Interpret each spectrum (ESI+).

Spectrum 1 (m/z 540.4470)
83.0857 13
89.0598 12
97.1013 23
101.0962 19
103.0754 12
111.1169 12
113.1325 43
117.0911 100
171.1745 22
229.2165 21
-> Likely formula C28H58O8 ([M+NH4]+, ion C28H62NO8+). Class: Organooxygen compounds. Elutes at 11.2 min.
Peak formulas, by exact mass: 83.0857 = C6H11+; 97.1013 = C7H13+; 101.0962 = C6H13O+; 103.0754 = C5H11O2+; 111.1169 = C8H15+; 113.1325 = C8H17+; 117.0911 = C6H13O2+; 171.1745 = C11H23O+; 229.2165 = C14H29O2+

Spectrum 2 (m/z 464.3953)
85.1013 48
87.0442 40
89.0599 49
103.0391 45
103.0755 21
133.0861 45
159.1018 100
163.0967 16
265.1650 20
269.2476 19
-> Likely formula C25H50O6 ([M+NH4]+, ion C25H54NO6+). Elutes at 11.7 min.
Peak formulas, by exact mass: 85.1013 = C6H13+; 87.0442 = C4H7O2+; 103.0391 = C4H7O3+; 103.0755 = C5H11O2+; 159.1018 = C8H15O3+; 163.0967 = C7H15O4+; 265.1650 = C12H25O6+
Possible structures for C25H50O6 [M+NH4]+ (probability): CCCCCCCCCCCCCOCCOCCOCCOCC(=O)OCCCC (in silico), p=0.10; not listed, p=0.90

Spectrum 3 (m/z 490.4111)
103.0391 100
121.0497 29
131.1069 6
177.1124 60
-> Best ion formula, uncertain: C27H56NO6+. Elutes at 12.0 min.
Peak formulas, by exact mass: 103.0391 = C4H7O3+; 121.0497 = C4H9O4+; 131.1069 = C7H15O2+

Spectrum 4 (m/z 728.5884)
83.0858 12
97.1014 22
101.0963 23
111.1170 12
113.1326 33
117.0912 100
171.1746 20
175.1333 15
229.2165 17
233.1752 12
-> Likely formula C38H78O11 ([M+NH4]+, ion C38H82NO11+). Class: Organooxygen compounds. Elutes at 12.1 min.
Peak formulas, by exact mass: 83.0858 = C6H11+; 97.1014 = C7H13+; 101.0963 = C6H13O+; 111.1170 = C8H15+; 113.1326 = C8H17+; 117.0912 = C6H13O2+; 171.1746 = C11H23O+; 175.1333 = C9H19O3+; 229.2165 = C14H29O2+; 233.1752 = C12H25O4+
Possible structures for C38H78O11 [M+NH4]+ (probability): CCCCCCCCOC(C)COC(C)COC(C)COC(C)COC(C)COC(C)COC(C)COC(C)COC(C)COC(C)CO, p=0.15; CCCCCCCCOCC(C)OCC(C)OCC(C)OCC(C)OCC(C)OCC(C)OCC(C)OCC(C)OCC(C)OCC(C)O (in silico), p=0.12; not listed, p=0.73

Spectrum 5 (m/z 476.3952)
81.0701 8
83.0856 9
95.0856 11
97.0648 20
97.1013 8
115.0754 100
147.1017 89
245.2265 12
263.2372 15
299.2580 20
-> Likely formula C26H50O6 ([M+NH4]+, ion C26H54NO6+). Class: Fatty Acyls. Elutes at 11.8 min.
Peak formulas, by exact mass: 81.0701 = C6H9+; 83.0856 = C6H11+; 95.0856 = C7H11+; 97.0648 = C6H9O+; 97.1013 = C7H13+; 115.0754 = C6H11O2+; 147.1017 = C7H15O3+; 245.2265 = C18H29+; 299.2580 = C18H35O3+

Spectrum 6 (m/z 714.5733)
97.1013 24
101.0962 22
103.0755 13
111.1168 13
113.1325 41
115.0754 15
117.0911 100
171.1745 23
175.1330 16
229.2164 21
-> Likely formula C37H76O11 ([M+NH4]+, ion C37H80NO11+). Class: Organooxygen compounds. Elutes at 11.7 min.
Peak formulas, by exact mass: 97.1013 = C7H13+; 101.0962 = C6H13O+; 103.0755 = C5H11O2+; 111.1168 = C8H15+; 113.1325 = C8H17+; 115.0754 = C6H11O2+; 117.0911 = C6H13O2+; 171.1745 = C11H23O+; 175.1330 = C9H19O3+; 229.2164 = C14H29O2+

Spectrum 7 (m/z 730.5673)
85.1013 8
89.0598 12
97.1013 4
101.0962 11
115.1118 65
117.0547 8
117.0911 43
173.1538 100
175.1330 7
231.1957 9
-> Likely formula C37H76O12 ([M+NH4]+, ion C37H80NO12+). Class: Organooxygen compounds. Elutes at 11.1 min.
Peak formulas, by exact mass: 85.1013 = C6H13+; 89.0598 = C4H9O2+; 97.1013 = C7H13+; 101.0962 = C6H13O+; 115.1118 = C7H15O+; 117.0547 = C5H9O3+; 117.0911 = C6H13O2+; 173.1538 = C10H21O2+; 175.1330 = C9H19O3+; 231.1957 = C13H27O3+
Possible structures for C37H76O12 [M+NH4]+ (probability): CCCCOCC(C)OCC(C)OCC(C)OCC(C)OCC(C)OCC(C)OCC(C)OCC(C)OCC(C)OCC(C)OCC(C)O, p=0.38; CCCCOC(C)COC(C)COC(C)COC(C)COC(C)COC(C)COC(C)COC(C)COC(C)COC(C)COC(C)CO, p=0.13; CCCCOCCCOCCCOCCCOCCCOCCCOCCCOCCCOCCCOCCCOCCCOCCCO, p=0.03; not listed, p=0.46

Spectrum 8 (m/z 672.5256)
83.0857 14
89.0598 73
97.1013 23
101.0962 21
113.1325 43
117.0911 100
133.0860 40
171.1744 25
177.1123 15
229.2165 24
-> Likely formula C34H70O11 ([M+NH4]+, ion C34H74NO11+). Class: Organooxygen compounds. Elutes at 11.1 min.
Peak formulas, by exact mass: 83.0857 = C6H11+; 89.0598 = C4H9O2+; 97.1013 = C7H13+; 101.0962 = C6H13O+; 113.1325 = C8H17+; 117.0911 = C6H13O2+; 171.1744 = C11H23O+; 177.1123 = C8H17O4+; 229.2165 = C14H29O2+
Possible structures for C34H70O11 [M+NH4]+ (probability): CCCCCCCCOCC(C)OCC(C)OCC(C)OCC(C)OCC(C)OCC(C)OCCOCCOCCOCCO (in silico), p=0.19; not listed, p=0.81

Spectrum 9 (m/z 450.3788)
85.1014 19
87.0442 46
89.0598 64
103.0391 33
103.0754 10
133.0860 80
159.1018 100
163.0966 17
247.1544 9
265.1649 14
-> Likely formula C24H48O6 ([M+NH4]+, ion C24H52NO6+). Elutes at 11.6 min.
Peak formulas, by exact mass: 85.1014 = C6H13+; 87.0442 = C4H7O2+; 103.0391 = C4H7O3+; 103.0754 = C5H11O2+; 159.1018 = C8H15O3+; 163.0966 = C7H15O4+; 247.1544 = C12H23O5+; 265.1649 = C12H25O6+

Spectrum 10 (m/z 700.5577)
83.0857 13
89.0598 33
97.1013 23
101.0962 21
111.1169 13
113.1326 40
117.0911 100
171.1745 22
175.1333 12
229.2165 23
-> Likely formula C36H74O11 ([M+NH4]+, ion C36H78NO11+). Class: Organooxygen compounds. Elutes at 11.5 min.
Peak formulas, by exact mass: 83.0857 = C6H11+; 89.0598 = C4H9O2+; 97.1013 = C7H13+; 101.0962 = C6H13O+; 111.1169 = C8H15+; 113.1326 = C8H17+; 117.0911 = C6H13O2+; 171.1745 = C11H23O+; 175.1333 = C9H19O3+; 229.2165 = C14H29O2+
Possible structures for C36H74O11 [M+NH4]+ (probability): CCCCCCCCOCC(C)OCC(C)OCC(C)OCC(C)OCC(C)OCC(C)OCC(C)OCC(C)OCCOCCO (in silico), p=0.17; not listed, p=0.83

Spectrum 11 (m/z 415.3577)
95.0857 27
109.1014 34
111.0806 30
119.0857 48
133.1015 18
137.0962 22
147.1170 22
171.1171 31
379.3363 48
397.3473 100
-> Likely formula C28H46O2 ([M+H]+, ion C28H47O2+). Class: Steroids and steroid derivatives. Elutes at 12.1 min.
Peak formulas, by exact mass: 95.0857 = C7H11+; 109.1014 = C8H13+; 111.0806 = C7H11O+; 119.0857 = C9H11+; 137.0962 = C9H13O+; 147.1170 = C11H15+; 171.1171 = C13H15+; 379.3363 = C28H43+ loss of 2 H2O; 397.3473 = C28H45O+ loss of H2O

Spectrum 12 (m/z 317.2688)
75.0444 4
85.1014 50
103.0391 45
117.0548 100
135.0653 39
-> Likely formula C18H36O4 ([M+H]+, ion C18H37O4+). Elutes at 11.2 min.
Peak formulas, by exact mass: 75.0444 = C3H7O2+; 85.1014 = C6H13+; 103.0391 = C4H7O3+; 117.0548 = C5H9O3+; 135.0653 = C5H11O4+

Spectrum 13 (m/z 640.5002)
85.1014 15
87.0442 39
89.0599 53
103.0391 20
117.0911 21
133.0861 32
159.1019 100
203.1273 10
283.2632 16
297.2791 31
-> Likely formula C33H66O10 ([M+NH4]+, ion C33H70NO10+). Elutes at 11.7 min.
Peak formulas, by exact mass: 85.1014 = C6H13+; 87.0442 = C4H7O2+; 89.0599 = C4H9O2+; 103.0391 = C4H7O3+; 117.0911 = C6H13O2+; 159.1019 = C8H15O3+; 203.1273 = C10H19O4+; 283.2632 = C18H35O2+; 297.2791 = C19H37O2+

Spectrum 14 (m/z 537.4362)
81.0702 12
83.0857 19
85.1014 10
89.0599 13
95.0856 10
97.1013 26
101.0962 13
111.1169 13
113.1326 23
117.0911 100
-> Likely formula C29H60O8 ([M+H]+, ion C29H61O8+). Class: Organooxygen compounds. Elutes at 11.4 min.
Peak formulas, by exact mass: 81.0702 = C6H9+; 83.0857 = C6H11+; 85.1014 = C6H13+; 95.0856 = C7H11+; 97.1013 = C7H13+; 101.0962 = C6H13O+; 111.1169 = C8H15+; 113.1326 = C8H17+; 117.0911 = C6H13O2+
Possible structures for C29H60O8 [M+H]+ (probability): CCCCCCCCOCC(C)OCC(C)OCC(C)OCC(C)OCC(C)OCC(C)OCC(C)O (in silico), p=0.13; not listed, p=0.87

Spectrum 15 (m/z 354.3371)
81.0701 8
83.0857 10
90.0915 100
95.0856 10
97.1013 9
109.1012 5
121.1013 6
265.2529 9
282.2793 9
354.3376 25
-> The ion is C22H44NO2+. Elutes at 11.5 min.
Peak formulas, by exact mass: 81.0701 = C6H9+; 83.0857 = C6H11+; 90.0915 = C4H12NO+; 95.0856 = C7H11+; 97.1013 = C7H13+; 109.1012 = C8H13+; 121.1013 = C9H13+; 265.2529 = C18H33O+ loss of C4H11NO; 282.2793 = C18H36NO+ loss of C4H8O; 354.3376 = C22H44NO2+ (precursor)

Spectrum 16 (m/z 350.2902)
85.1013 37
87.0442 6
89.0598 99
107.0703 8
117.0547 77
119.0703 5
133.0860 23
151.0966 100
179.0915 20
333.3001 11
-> Likely formula C18H36O5 ([M+NH4]+, ion C18H40NO5+). Class: Carboxylic acids and derivatives. Elutes at 11.0 min.
Peak formulas, by exact mass: 85.1013 = C6H13+; 87.0442 = C4H7O2+; 107.0703 = C4H11O3+; 117.0547 = C5H9O3+; 119.0703 = C5H11O3+; 151.0966 = C6H15O4+; 179.0915 = C7H15O5+
Possible structures for C18H36O5 [M+NH4]+ (probability): CCCCCCCCCCCOCCOCCOCC(=O)OC (in silico), p=0.08; CCCCCCCCCCCOCCOCCOCCOC=O (in silico), p=0.04; not listed, p=0.88

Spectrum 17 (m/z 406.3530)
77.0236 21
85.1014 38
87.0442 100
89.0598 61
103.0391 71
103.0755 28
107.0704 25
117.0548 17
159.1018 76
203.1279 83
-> Likely formula C22H44O5 ([M+NH4]+, ion C22H48NO5+). Elutes at 11.6 min.
Peak formulas, by exact mass: 77.0236 = C2H5O3+; 85.1014 = C6H13+; 87.0442 = C4H7O2+; 103.0391 = C4H7O3+; 103.0755 = C5H11O2+; 107.0704 = C4H11O3+; 117.0548 = C5H9O3+; 159.1018 = C8H15O3+; 203.1279 = C10H19O4+

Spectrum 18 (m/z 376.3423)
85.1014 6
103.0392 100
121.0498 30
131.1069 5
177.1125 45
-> Best ion formula, uncertain: C21H46NO4+. Elutes at 11.8 min.
Peak formulas, by exact mass: 85.1014 = C6H13+; 103.0392 = C4H7O3+; 121.0498 = C4H9O4+; 131.1069 = C7H15O2+

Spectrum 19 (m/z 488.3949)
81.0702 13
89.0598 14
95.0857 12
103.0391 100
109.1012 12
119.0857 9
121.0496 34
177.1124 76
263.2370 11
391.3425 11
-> Best ion formula, uncertain: C27H54NO6+. Elutes at 11.8 min.
Peak formulas, by exact mass: 81.0702 = C6H9+; 95.0857 = C7H11+; 103.0391 = C4H7O3+; 109.1012 = C8H13+; 119.0857 = C9H11+; 121.0496 = C4H9O4+; 263.2370 = C18H31O+; 391.3425 = C22H47O5+ loss of C5H7NO

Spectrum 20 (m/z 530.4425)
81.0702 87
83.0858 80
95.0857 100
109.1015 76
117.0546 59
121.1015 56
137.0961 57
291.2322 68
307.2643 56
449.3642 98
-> Likely formula C30H56O6 ([M+NH4]+, ion C30H60NO6+). Elutes at 12.0 min.
Peak formulas, by exact mass: 81.0702 = C6H9+; 83.0858 = C6H11+; 95.0857 = C7H11+; 109.1015 = C8H13+; 117.0546 = C5H9O3+; 121.1015 = C9H13+; 137.0961 = C9H13O+; 291.2322 = C19H31O2+; 449.3642 = C28H49O4+ loss of C2H11NO2

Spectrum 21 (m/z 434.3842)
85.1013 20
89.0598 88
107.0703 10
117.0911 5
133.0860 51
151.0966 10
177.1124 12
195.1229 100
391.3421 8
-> The ion is C24H52NO5+. Class: Organooxygen compounds. Elutes at 11.3 min.
Peak formulas, by exact mass: 85.1013 = C6H13+; 107.0703 = C4H11O3+; 117.0911 = C6H13O2+; 151.0966 = C6H15O4+; 195.1229 = C8H19O5+; 391.3421 = C22H47O5+ loss of C2H5N

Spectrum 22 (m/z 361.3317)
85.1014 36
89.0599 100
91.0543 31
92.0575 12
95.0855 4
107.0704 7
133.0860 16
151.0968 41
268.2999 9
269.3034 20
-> Likely formula C21H44O4 ([M+H]+, ion C21H45O4+). Class: Organooxygen compounds. Elutes at 11.6 min.
Peak formulas, by exact mass: 85.1014 = C6H13+; 91.0543 = C7H7+; 95.0855 = C7H11+; 107.0704 = C4H11O3+; 151.0968 = C6H15O4+
Possible structures for C21H44O4 [M+H]+ (probability): 2-[2-(2-pentadecoxyethoxy)ethoxy]ethanol, CCCCCCCCCCCCCCCOCCOCCOCCO, p=0.47; not listed, p=0.53

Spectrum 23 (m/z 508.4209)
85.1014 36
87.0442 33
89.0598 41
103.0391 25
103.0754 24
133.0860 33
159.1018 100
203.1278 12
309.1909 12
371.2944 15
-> Likely formula C27H54O7 ([M+NH4]+, ion C27H58NO7+). Elutes at 11.6 min.
Peak formulas, by exact mass: 85.1014 = C6H13+; 87.0442 = C4H7O2+; 103.0391 = C4H7O3+; 103.0754 = C5H11O2+; 159.1018 = C8H15O3+; 203.1278 = C10H19O4+; 309.1909 = C14H29O7+

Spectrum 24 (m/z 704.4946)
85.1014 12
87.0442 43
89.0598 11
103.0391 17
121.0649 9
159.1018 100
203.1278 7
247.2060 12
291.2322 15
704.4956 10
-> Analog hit: Nonoxynol-9 | CCCCCCCCCc1ccc(OCCOCCOCCOCCOCCOCCOCCOCCOCCO)cc1 | [M+NH4]+ | delta +70.0419 | +C4H6O. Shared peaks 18, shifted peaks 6. So [M+NH4]+ of C37H66O11. The scaffold is a hypothesis. Elutes at 11.2 min.
Peak formulas, by exact mass: 85.1014 = C6H13+; 87.0442 = C4H7O2+; 121.0649 = C8H9O+; 159.1018 = C8H15O3+; 203.1278 = C10H19O4+; 247.2060 = C17H27O+; 291.2322 = C19H31O2+; 704.4956 = C37H70NO11+ (precursor)

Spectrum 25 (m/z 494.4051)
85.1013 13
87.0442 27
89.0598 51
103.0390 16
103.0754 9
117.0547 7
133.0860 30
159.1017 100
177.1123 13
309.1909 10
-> Likely formula C26H52O7 ([M+NH4]+, ion C26H56NO7+). Elutes at 11.5 min.
Peak formulas, by exact mass: 85.1013 = C6H13+; 87.0442 = C4H7O2+; 103.0390 = C4H7O3+; 103.0754 = C5H11O2+; 117.0547 = C5H9O3+; 159.1017 = C8H15O3+; 309.1909 = C14H29O7+

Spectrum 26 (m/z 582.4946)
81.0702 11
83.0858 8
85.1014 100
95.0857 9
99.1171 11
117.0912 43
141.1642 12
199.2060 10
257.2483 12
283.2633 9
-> Likely formula C31H64O8 ([M+NH4]+, ion C31H68NO8+). Class: Organooxygen compounds. Elutes at 12.0 min.
Peak formulas, by exact mass: 81.0702 = C6H9+; 83.0858 = C6H11+; 85.1014 = C6H13+; 95.0857 = C7H11+; 99.1171 = C7H15+; 117.0912 = C6H13O2+; 141.1642 = C10H21+; 199.2060 = C13H27O+; 257.2483 = C16H33O2+; 283.2633 = C18H35O2+
Possible structures for C31H64O8 [M+NH4]+ (probability): CCCCCCCCCCOCC(C)OCC(C)OCC(C)OCC(C)OCC(C)OCC(C)OCC(C)O (in silico), p=0.12; not listed, p=0.88

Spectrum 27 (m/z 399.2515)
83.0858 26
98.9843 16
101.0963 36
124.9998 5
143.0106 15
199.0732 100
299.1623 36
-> Level 3: C18H39O7P | [M+H]+ | Tri(butoxyethyl)phosphate or isomer | CCCCOCCOP(=O)(OCCOCCCC)OCCOCCCC. Class: Organic phosphoric acids and derivatives. Elutes at 12.0 min.
Peak formulas, by exact mass: 83.0858 = C6H11+; 98.9843 = H4O4P+; 101.0963 = C6H13O+; 124.9998 = C2H6O4P+; 143.0106 = C2H8O5P+; 199.0732 = C6H16O5P+; 299.1623 = C12H28O6P+

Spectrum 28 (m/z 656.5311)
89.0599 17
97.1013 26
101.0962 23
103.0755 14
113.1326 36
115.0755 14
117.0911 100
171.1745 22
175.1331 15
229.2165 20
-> Likely formula C34H70O10 ([M+NH4]+, ion C34H74NO10+). Class: Organooxygen compounds. Elutes at 11.5 min.
Peak formulas, by exact mass: 97.1013 = C7H13+; 101.0962 = C6H13O+; 103.0755 = C5H11O2+; 113.1326 = C8H17+; 115.0755 = C6H11O2+; 117.0911 = C6H13O2+; 171.1745 = C11H23O+; 175.1331 = C9H19O3+; 229.2165 = C14H29O2+

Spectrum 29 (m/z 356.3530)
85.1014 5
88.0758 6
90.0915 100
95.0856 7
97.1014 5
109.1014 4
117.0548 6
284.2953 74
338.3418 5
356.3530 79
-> Level 3: related to the [M+H]+ ion of a known compound, CCCCCCCCCCCCCCCCC(=O)OCC(C)(C)N, with +CH2 (+14.0157 Da). (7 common, 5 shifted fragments) That gives C22H45NO2 ([M+H]+). Reads as one more CH2 (methylated form or homolog). Treat the relationship as a lead only. Elutes at 12.0 min.
Peak formulas, by exact mass: 85.1014 = C6H13+; 88.0758 = C4H10NO+; 90.0915 = C4H12NO+; 95.0856 = C7H11+; 97.1014 = C7H13+; 109.1014 = C8H13+; 284.2953 = C18H38NO+ loss of C4H8O; 338.3418 = C22H44NO+ loss of H2O; 356.3530 = C22H46NO2+ (precursor)

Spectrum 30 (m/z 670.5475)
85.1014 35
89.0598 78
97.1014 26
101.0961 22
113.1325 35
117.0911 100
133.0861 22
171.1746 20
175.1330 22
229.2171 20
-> Likely formula C35H72O10 ([M+NH4]+, ion C35H76NO10+). Class: Organooxygen compounds. Elutes at 11.7 min.
Peak formulas, by exact mass: 85.1014 = C6H13+; 97.1014 = C7H13+; 101.0961 = C6H13O+; 113.1325 = C8H17+; 117.0911 = C6H13O2+; 171.1746 = C11H23O+; 175.1330 = C9H19O3+; 229.2171 = C14H29O2+

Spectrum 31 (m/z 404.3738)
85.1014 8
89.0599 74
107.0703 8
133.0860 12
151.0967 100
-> The ion is C23H50NO4+. This ion alone may not settle the call. Elutes at 11.6 min.
Peak formulas, by exact mass: 85.1014 = C6H13+; 107.0703 = C4H11O3+; 151.0967 = C6H15O4+

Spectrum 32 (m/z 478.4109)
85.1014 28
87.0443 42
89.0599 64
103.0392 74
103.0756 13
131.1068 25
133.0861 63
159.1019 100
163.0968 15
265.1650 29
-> Likely formula C26H52O6 ([M+NH4]+, ion C26H56NO6+). Elutes at 12.1 min.
Peak formulas, by exact mass: 85.1014 = C6H13+; 87.0443 = C4H7O2+; 103.0392 = C4H7O3+; 103.0756 = C5H11O2+; 131.1068 = C7H15O2+; 159.1019 = C8H15O3+; 163.0968 = C7H15O4+; 265.1650 = C12H25O6+

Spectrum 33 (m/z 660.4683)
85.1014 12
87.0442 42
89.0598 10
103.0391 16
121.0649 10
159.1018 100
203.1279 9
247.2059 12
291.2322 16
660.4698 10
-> Likely formula C35H62O10 ([M+NH4]+, ion C35H66NO10+). Class: Phenol ethers. Elutes at 11.2 min.
Peak formulas, by exact mass: 85.1014 = C6H13+; 87.0442 = C4H7O2+; 103.0391 = C4H7O3+; 121.0649 = C8H9O+; 159.1018 = C8H15O3+; 203.1279 = C10H19O4+; 247.2059 = C17H27O+; 291.2322 = C19H31O2+; 660.4698 = C35H66NO10+ (precursor)
Possible structures for C35H62O10 [M+NH4]+ (probability): C=COCCOCCOCCOCCOCCOCCOCCOCCOCCOc1ccc(CCCCCCCCC)cc1, p=0.13; CCCCCCCCCc1ccc(OCCOCCOCCOCCOCCOCCOCCOCC(=O)OCCCC)cc1 (in silico), p=0.11; not listed, p=0.76

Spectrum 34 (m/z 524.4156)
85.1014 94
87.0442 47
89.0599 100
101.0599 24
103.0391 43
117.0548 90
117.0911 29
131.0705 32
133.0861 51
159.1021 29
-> Likely formula C27H54O8 ([M+NH4]+, ion C27H58NO8+). Elutes at 11.4 min.
Peak formulas, by exact mass: 85.1014 = C6H13+; 87.0442 = C4H7O2+; 101.0599 = C5H9O2+; 103.0391 = C4H7O3+; 117.0548 = C5H9O3+; 117.0911 = C6H13O2+; 131.0705 = C6H11O3+; 159.1021 = C8H15O3+
Possible structures for C27H54O8 [M+NH4]+ (probability): CCCCCCCCCCCCCOCCOCCOCCOCCOCCOCCC(=O)OC, p=0.10; not listed, p=0.90

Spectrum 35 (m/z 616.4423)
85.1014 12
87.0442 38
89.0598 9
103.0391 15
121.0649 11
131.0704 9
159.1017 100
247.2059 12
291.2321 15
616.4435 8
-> Likely formula C33H58O9 ([M+NH4]+, ion C33H62NO9+). Class: Phenol ethers. Elutes at 11.3 min.
Peak formulas, by exact mass: 85.1014 = C6H13+; 87.0442 = C4H7O2+; 103.0391 = C4H7O3+; 121.0649 = C8H9O+; 131.0704 = C6H11O3+; 159.1017 = C8H15O3+; 247.2059 = C17H27O+; 291.2321 = C19H31O2+; 616.4435 = C33H62NO9+ (precursor)

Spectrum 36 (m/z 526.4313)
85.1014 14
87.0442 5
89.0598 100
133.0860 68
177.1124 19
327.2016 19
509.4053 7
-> Likely formula C27H56O8 ([M+NH4]+, ion C27H60NO8+). Class: Organooxygen compounds. Elutes at 11.1 min.
Peak formulas, by exact mass: 85.1014 = C6H13+; 87.0442 = C4H7O2+; 327.2016 = C14H31O8+; 509.4053 = C27H57O8+ loss of NH3
Possible structures for C27H56O8 [M+NH4]+ (probability): CCCCCCCCCCCCCOCCOCCOCCOCCOCCOCCOCCO, p=0.19; CCCCCCCCCCCC(C)OCCOCCOCCOCCOCCOCCOCCO (in silico), p=0.10; not listed, p=0.71

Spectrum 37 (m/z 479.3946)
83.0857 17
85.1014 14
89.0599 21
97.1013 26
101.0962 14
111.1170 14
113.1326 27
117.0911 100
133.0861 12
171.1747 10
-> Likely formula C26H54O7 ([M+H]+, ion C26H55O7+). Class: Organooxygen compounds. Elutes at 11.2 min.
Peak formulas, by exact mass: 83.0857 = C6H11+; 85.1014 = C6H13+; 97.1013 = C7H13+; 101.0962 = C6H13O+; 111.1170 = C8H15+; 113.1326 = C8H17+; 117.0911 = C6H13O2+; 171.1747 = C11H23O+
Possible structures for C26H54O7 [M+H]+ (probability): CCCCCCCCOC(C)COC(C)COC(C)COC(C)COC(C)COC(C)CO, p=0.18; CCCCCCCCOCC(C)OCC(C)OCC(C)OCC(C)OCC(C)OCC(C)O (in silico), p=0.09; not listed, p=0.73

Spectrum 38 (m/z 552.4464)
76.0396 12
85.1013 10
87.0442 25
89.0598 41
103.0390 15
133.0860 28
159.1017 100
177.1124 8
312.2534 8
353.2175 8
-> Likely formula C29H58O8 ([M+NH4]+, ion C29H62NO8+). Elutes at 11.7 min.
Peak formulas, by exact mass: 85.1013 = C6H13+; 87.0442 = C4H7O2+; 103.0390 = C4H7O3+; 159.1017 = C8H15O3+; 353.2175 = C16H33O8+

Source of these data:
Source given for the study: environmental samples
Instrument: Q Exactive
Study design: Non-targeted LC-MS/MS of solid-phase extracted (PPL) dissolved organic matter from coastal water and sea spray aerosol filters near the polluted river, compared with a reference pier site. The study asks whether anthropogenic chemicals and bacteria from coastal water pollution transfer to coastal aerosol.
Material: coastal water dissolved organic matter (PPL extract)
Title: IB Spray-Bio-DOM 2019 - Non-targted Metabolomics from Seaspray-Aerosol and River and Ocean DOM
